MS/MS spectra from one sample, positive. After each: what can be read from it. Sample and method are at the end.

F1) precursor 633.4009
{"data": [[81.070,9,"C6H9+"],[93.070,18,"C7H9+"],[95.085,24,"C7H11+"],[105.070,12,"C8H9+"],[107.086,15,"C8H11+"],[109.101,32,"C8H13+"],[119.086,17,"C9H11+"],[121.065,6,"C8H9O+"],[121.101,14],[123.080,6,"C8H11O+"],[131.086,6,"C10H11+"],[133.101,13,"C10H13+"],[135.080,11,"C9H11O+"],[139.075,18,"C8H11O2+"],[145.102,20,"C11H13+"],[147.117,11,"C11H15+"],[149.096,10,"C10H13O+"],[149.133,18,"C11H17+"],[159.117,18,"C12H15+"],[161.133,11,"C12H17+"],[171.117,10,"C13H15+"],[173.133,17,"C13H17+"],[177.128,22,"C12H17O+"],[177.164,9,"C13H21+"],[185.133,9,"C14H17+"],[187.148,23,"C14H19+"],[191.143,10,"C13H19O+"],[201.128,6,"C14H17O+"],[203.144,21,"C14H19O+"],[215.143,11,"C15H19O+"],[303.232,11,"C20H31O2+"],[309.221,9,"C22H29O+"],[329.246,10],[423.326,100,"C29H43O2+"],[435.327,45,"C30H43O2+"],[441.336,5,"C29H45O3+"]]}
Ion formula C36H57O9+; adduct and structure open. (p = 0.99). Retention 282 s.

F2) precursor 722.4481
{"data": [[81.070,4],[85.029,3],[93.070,6,"C7H9+"],[95.086,12,"C7H11+"],[105.070,15,"C8H9+"],[107.085,8,"C8H11+"],[109.101,38,"C8H13+"],[119.086,12,"C9H11+"],[121.101,8],[123.117,5,"C9H15+"],[127.039,4],[133.101,7,"C10H13+"],[135.117,8,"C10H15+"],[139.075,4,"C8H11O2+"],[147.117,8,"C11H15+"],[149.096,3],[149.132,5,"C11H17+"],[159.117,4],[161.133,10,"C12H17+"],[163.148,4],[173.132,7,"C13H17+"],[175.148,21,"C13H19+"],[177.127,7,"C12H17O+"],[179.143,13,"C12H19O+"],[187.149,4,"C14H19+"],[189.164,100,"C14H21+"],[203.179,4,"C15H23+"],[217.159,4],[231.175,3],[287.237,15,"C20H31O+"],[295.241,4,"C22H31+"],[313.252,4,"C22H33O+"],[403.332,5],[421.346,32,"C30H45O+"],[439.357,50,"C30H47O2+"],[457.368,9,"C30H49O3+"]]}
Ion C39H64NO11+, likely [M+NH4]+ of C39H60O11; structure open. (p = 0.97). Retention 295 s.

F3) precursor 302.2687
{"data": [[85.101,7,"C6H13+"],[88.076,100,"C4H10NO+"],[106.086,70,"C4H12NO2+"],[241.216,47,"C15H29O2+ (C2H7NO lost)"],[284.258,3],[302.268,31,"C17H36NO3+ (precursor)"]]}
Ion C17H36NO3+, likely [M+H]+ of C17H35NO3; structure open. (p = 1.00). Retention 296 s.
Ranked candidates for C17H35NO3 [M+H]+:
  N,N-bis(2-hydroxyethyl)tridecanamide, CCCCCCCCCCCCC(=O)N(CCO)CCO 48%
  2-(2-hydroxyethylamino)ethyl tridecanoate, CCCCCCCCCCCCC(=O)OCCNCCO 6%
  something else 46%

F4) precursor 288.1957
{"data": [[81.070,1],[83.086,1],[88.076,1],[93.070,1],[95.085,1],[104.049,4],[106.086,1],[107.086,3],[109.101,3],[111.081,3],[121.101,1],[122.060,3],[125.096,7,"C8H13O+"],[146.096,1],[149.133,5,"C11H17+"],[167.143,100,"C11H19O+"],[172.112,3],[184.112,2],[185.154,7,"C11H21O2+"],[200.143,10,"C14H18N+ (C4H8O2 lost)"],[208.883,2],[214.159,7,"C15H20N+ (C3H6O2 lost)"],[218.154,3],[226.893,3],[242.190,45,"C17H24N+ (CH2O2 lost)"],[260.201,24,"C17H26NO+ (CO lost)"]]}
Ion formula C18H26NO2+; adduct and structure open. (p = 0.99). Retention 298 s.

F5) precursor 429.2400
{"data": [[79.055,3],[81.070,8,"C6H9+"],[91.054,1],[93.070,7,"C7H9+"],[95.086,3],[105.070,2],[107.086,5,"C8H11+"],[109.101,1],[113.000,67,"CH6O4P+"],[117.070,2],[119.086,16,"C9H11+"],[121.101,6],[123.116,1],[131.086,1],[133.066,1],[133.101,17,"C10H13+"],[135.080,1],[135.117,5,"C10H15+"],[145.101,2],[147.117,1],[149.133,2],[159.118,4,"C12H15+"],[161.132,2],[163.148,2],[169.026,100,"C4H10O5P+"],[173.133,1],[177.165,1],[233.225,1],[243.211,8,"C18H27+"],[244.036,1],[261.221,19,"C18H29O+"],[291.201,1],[307.942,1],[385.862,1],[399.802,1]]}
Ion formula C22H38O6P+; adduct and structure open. Another ion of the same compound would help confirm this. (p = 0.94). Retention 301 s.

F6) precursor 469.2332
{"data": [[78.101,5],[81.070,10,"C6H9+"],[93.070,6,"C7H9+"],[95.085,12,"C7H11+"],[105.071,6,"C8H9+"],[107.085,6,"C8H11+"],[109.101,21,"C8H13+"],[121.102,8],[134.982,100,"CH5NaO4P+"],[170.108,6],[239.291,5],[276.287,5],[335.258,51,"C21H35O3+"],[357.195,6],[357.240,25],[469.232,94,"C22H39NaO7P+ (precursor)"]]}
Ion C22H39NaO7P+, likely [M+Na]+ of C22H39O7P; structure open. (p = 0.95). Retention 301 s.

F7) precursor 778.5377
{"data": [[86.097,17,"C5H12N+"],[125.000,6],[146.982,11,"C2H5NaO4P+"],[184.073,100],[573.487,1],[595.470,6],[719.463,3],[778.536,3,"C42H78NNaO8P+ (precursor)"]]}
Ion formula C42H78NNaO8P+; adduct and structure open. (p = 0.97). Retention 305 s.

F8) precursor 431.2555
{"data": [[79.054,2],[81.070,6,"C6H9+"],[93.070,2],[95.086,7,"C7H11+"],[107.086,1],[109.101,4],[113.000,62,"CH6O4P+"],[119.085,3],[121.101,2],[123.117,1],[133.065,21,"C9H9O+"],[133.101,2],[134.068,12],[169.026,100,"C4H10O5P+"],[245.226,3],[251.128,3],[252.131,2],[263.236,5,"C18H31O+"]]}
Ion formula C22H40O6P+; adduct and structure open. Another ion of the same compound would help confirm this. (p = 0.92). Retention 310 s.

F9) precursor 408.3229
{"data": [[81.070,3],[86.060,52,"C4H8NO+"],[91.054,4,"C7H7+"],[111.055,6,"C5H7N2O+"],[112.088,4],[121.102,3],[154.098,100,"C7H12N3O+"],[372.302,4,"C23H38N3O+ (2 H2O lost)"],[390.313,15,"C23H40N3O2+ (H2O lost)"],[408.322,38,"C23H42N3O3+ (precursor)"]]}
Ion formula C23H42N3O3+; adduct and structure open. (p = 0.97). Retention 312 s.

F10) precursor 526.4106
{"data": [[81.070,21,"C6H9+"],[91.912,7],[95.086,9,"C7H11+"],[107.085,8,"C8H11+"],[109.101,91,"C8H13+"],[155.107,23,"C9H15O2+"],[173.117,20,"C9H17O3+"],[229.143,100,"C12H21O4+"],[298.876,5],[337.274,96,"C21H37O3+"],[360.744,6],[491.373,59,"C30H51O5+ (H2O + NH3 lost)"],[511.915,6]]}
Ion formula C30H56NO6+; adduct and structure open. (p = 1.00). Retention 348 s.

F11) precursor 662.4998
{"data": [[79.054,54,"C6H7+"],[81.070,91,"C6H9+"],[83.086,13,"C6H11+"],[91.054,43,"C7H7+"],[93.070,86,"C7H9+"],[95.086,83,"C7H11+"],[99.080,8,"C6H11O+"],[105.070,29,"C8H9+"],[107.085,52,"C8H11+"],[109.101,33,"C8H13+"],[119.086,39,"C9H11+"],[121.101,67],[123.117,9,"C9H15+"],[131.085,32,"C10H11+"],[133.101,42,"C10H13+"],[135.117,65,"C10H15+"],[145.101,27,"C11H13+"],[147.117,33,"C11H15+"],[149.133,26,"C11H17+"],[151.112,13,"C10H15O+"],[157.101,11,"C12H13+"],[159.117,23,"C12H15+"],[161.133,12,"C12H17+"],[173.132,13,"C13H17+"],[177.128,8,"C12H17O+"],[179.143,74,"C12H19O+"],[269.174,10,"C15H25O4+"],[275.201,23,"C18H27O2+"],[277.216,55,"C18H29O2+"],[335.258,100,"C21H35O3+"],[349.237,8,"C21H33O4+"],[351.254,27,"C21H35O4+"],[515.372,9,"C32H51O5+"],[529.389,30,"C33H53O5+"],[569.421,11,"C36H57O5+ (C3H11NO2 lost)"],[627.463,61,"C39H63O6+ (H2O + NH3 lost)"]]}
Ion C39H68NO7+, likely [M+NH4]+ of C39H64O7; structure open. (p = 0.96). Retention 350 s.

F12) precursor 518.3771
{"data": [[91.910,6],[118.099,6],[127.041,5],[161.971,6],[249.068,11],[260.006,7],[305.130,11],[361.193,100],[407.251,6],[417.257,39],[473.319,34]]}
Unassigned. Retention 357 s.

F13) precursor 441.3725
{"data": [[81.070,20,"C6H9+"],[83.086,25,"C6H11+"],[93.070,6,"C7H9+"],[95.086,45,"C7H11+"],[97.065,12,"C6H9O+"],[97.101,11,"C7H13+"],[105.070,13,"C8H9+"],[107.086,17,"C8H11+"],[109.101,43,"C8H13+"],[111.081,31,"C7H11O+"],[119.086,35,"C9H11+"],[121.101,19],[123.117,24,"C9H15+"],[133.101,21,"C10H13+"],[135.117,15,"C10H15+"],[137.096,29,"C9H13O+"],[137.133,16,"C10H17+"],[145.101,11,"C11H13+"],[147.117,30,"C11H15+"],[149.096,7,"C10H13O+"],[149.133,15,"C11H17+"],[159.117,17,"C12H15+"],[161.133,6,"C12H17+"],[169.101,6,"C13H13+"],[171.118,22,"C13H15+"],[173.133,14,"C13H17+"],[187.148,5,"C14H19+"],[199.148,12,"C15H19+"],[211.148,12,"C16H19+"],[213.163,5,"C16H21+"],[225.164,10,"C17H21+"],[267.210,12,"C20H27+"],[315.268,14,"C22H35O+"],[405.352,24,"C30H45+ (2 H2O lost)"],[423.363,100,"C30H47O+ (H2O lost)"],[441.375,14,"C30H49O2+ (precursor)"]]}
Ion formula C30H49O2+; adduct and structure open. (p = 1.00). Retention 359 s.

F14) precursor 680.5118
{"data": [[81.070,30,"C6H9+"],[83.086,4,"C6H11+"],[91.055,5,"C7H7+"],[93.070,5,"C7H9+"],[95.086,21,"C7H11+"],[107.086,5,"C8H11+"],[109.101,28,"C8H13+"],[111.044,15,"C6H7O2+"],[119.085,4],[121.101,10],[135.116,7,"C10H15+"],[137.060,100,"C8H9O2+"],[147.117,9,"C11H15+"],[149.097,5,"C10H13O+"],[161.097,11,"C11H13O+"],[161.133,5,"C12H17+"],[173.118,9,"C9H17O3+"],[175.112,10,"C12H15O+"],[175.148,4,"C13H19+"],[179.107,5,"C11H15O2+"],[184.073,11,"C9H12O4+•"],[193.123,4,"C12H17O2+"],[203.179,19,"C15H23+"],[213.164,4,"C16H21+"],[231.175,25,"C16H23O+"],[249.184,17,"C16H25O2+"],[277.180,100,"C17H25O3+"],[295.190,31,"C17H27O4+"],[337.274,66,"C21H37O3+"],[351.216,19,"C20H31O5+"],[383.242,8,"C21H35O6+"],[491.373,13,"C30H51O5+"],[495.266,4],[551.503,9,"C35H67O4+"],[613.447,74,"C38H61O6+ (CH9NO2 lost)"],[645.470,11,"C39H65O7+ (H2O + NH3 lost)"]]}
Ion C39H70NO8+, likely [M+NH4]+ of C39H66O8; structure open. (p = 0.96). Retention 361 s.

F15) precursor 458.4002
{"data": [[79.054,17,"C6H7+"],[81.070,56,"C6H9+"],[91.054,18,"C7H7+"],[93.070,48,"C7H9+"],[95.086,71,"C7H11+"],[97.065,8,"C6H9O+"],[105.070,30,"C8H9+"],[107.086,69,"C8H11+"],[109.065,6,"C7H9O+"],[109.101,100,"C8H13+"],[119.086,29,"C9H11+"],[121.101,63],[123.117,32,"C9H15+"],[125.096,6,"C8H13O+"],[131.086,8,"C10H11+"],[133.101,38,"C10H13+"],[135.117,62,"C10H15+"],[137.096,26,"C9H13O+"],[137.132,9,"C10H17+"],[145.101,20,"C11H13+"],[147.117,35,"C11H15+"],[149.133,35,"C11H17+"],[151.112,7,"C10H15O+"],[159.117,23,"C12H15+"],[161.133,26,"C12H17+"],[163.148,15,"C12H19+"],[173.133,6,"C13H17+"],[175.148,19,"C13H19+"],[177.164,7,"C13H21+"],[187.148,8,"C14H19+"],[189.165,7],[191.179,16,"C14H23+"],[199.149,5,"C15H19+"],[201.164,21,"C15H21+"],[229.196,5,"C17H25+"],[447.350,7]]}
Ion C30H52NO2+, likely [M+NH4]+ of C30H48O2; structure open. (p = 0.93). Retention 362 s.

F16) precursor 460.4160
{"data": [[79.054,7,"C6H7+"],[81.070,66,"C6H9+"],[83.086,7,"C6H11+"],[91.054,10,"C7H7+"],[93.070,53,"C7H9+"],[95.086,79,"C7H11+"],[105.070,9,"C8H9+"],[107.086,100,"C8H11+"],[109.101,100,"C8H13+"],[119.086,39,"C9H11+"],[121.101,69],[123.117,31,"C9H15+"],[133.101,34,"C10H13+"],[135.117,98,"C10H15+"],[137.133,9,"C10H17+"],[145.101,7,"C11H13+"],[147.117,33,"C11H15+"],[149.133,26,"C11H17+"],[159.117,14,"C12H15+"],[161.133,29,"C12H17+"],[163.148,9,"C12H19+"],[175.149,10,"C13H19+"],[189.164,9,"C14H21+"],[191.180,30,"C14H23+"],[272.271,7],[324.684,8],[363.049,6]]}
Ion C30H54NO2+, likely [M+NH4]+ of C30H50O2; structure open. Class: Prenol lipids. (p = 0.93). Retention 366 s.
Ranked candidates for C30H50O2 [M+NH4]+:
  diepoxysqualene, CC(=CCCC=C(C)CCC=C(C)CCC1OC1(C)C)CCC=C(C)CCC1OC1(C)C 20%
  CC(=CCCC=C(C)CCC1OC1(C)C)CCC=C(C)CCC=C(C)CCC1OC1(C)C 3%
  something else 77%

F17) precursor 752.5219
{"data": [[79.055,17,"C6H7+"],[81.070,19,"C6H9+"],[91.054,6,"C7H7+"],[93.070,23,"C7H9+"],[95.086,19,"C7H11+"],[107.086,19,"C8H11+"],[109.101,5,"C8H13+"],[121.101,20],[131.085,5,"C10H11+"],[135.117,9,"C10H15+"],[147.117,6,"C11H15+"],[169.027,5],[242.283,4,"C16H36N+"],[250.009,4],[317.247,6,"C21H33O2+"],[335.262,5],[484.104,5],[595.470,100]]}
Ion formula C42H75NO8P+; adduct and structure open. (p = 0.91). Retention 389 s.

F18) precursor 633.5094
{"data": [[79.055,9,"C6H7+"],[81.070,36,"C6H9+"],[91.054,7,"C7H7+"],[93.070,33,"C7H9+"],[95.086,29,"C7H11+"],[97.101,9,"C7H13+"],[99.080,12,"C6H11O+"],[103.989,6],[107.086,29,"C8H11+"],[109.101,9,"C8H13+"],[111.116,7,"C8H15+"],[121.101,29],[135.117,29,"C10H15+"],[149.132,9,"C11H17+"],[151.111,7,"C10H15O+"],[179.143,100,"C12H19O+"],[239.784,6],[253.825,6],[259.206,7,"C18H27O+"],[277.215,63,"C18H29O2+"],[293.211,8,"C18H29O3+"],[339.291,74,"C21H39O3+"],[351.255,12],[556.772,7],[615.498,85,"C39H67O5+ (H2O lost)"]]}
Ion formula C39H69O6+; adduct and structure open. (p = 0.99). Retention 399 s.

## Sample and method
Organism or sample type: Cucumis melo
Acquired on: Q Exactive
Material: root, start section
Time: 5 days
Treatment: Pseudomonas 1606 plus Bacillus FZB42
Project: bacterized roots
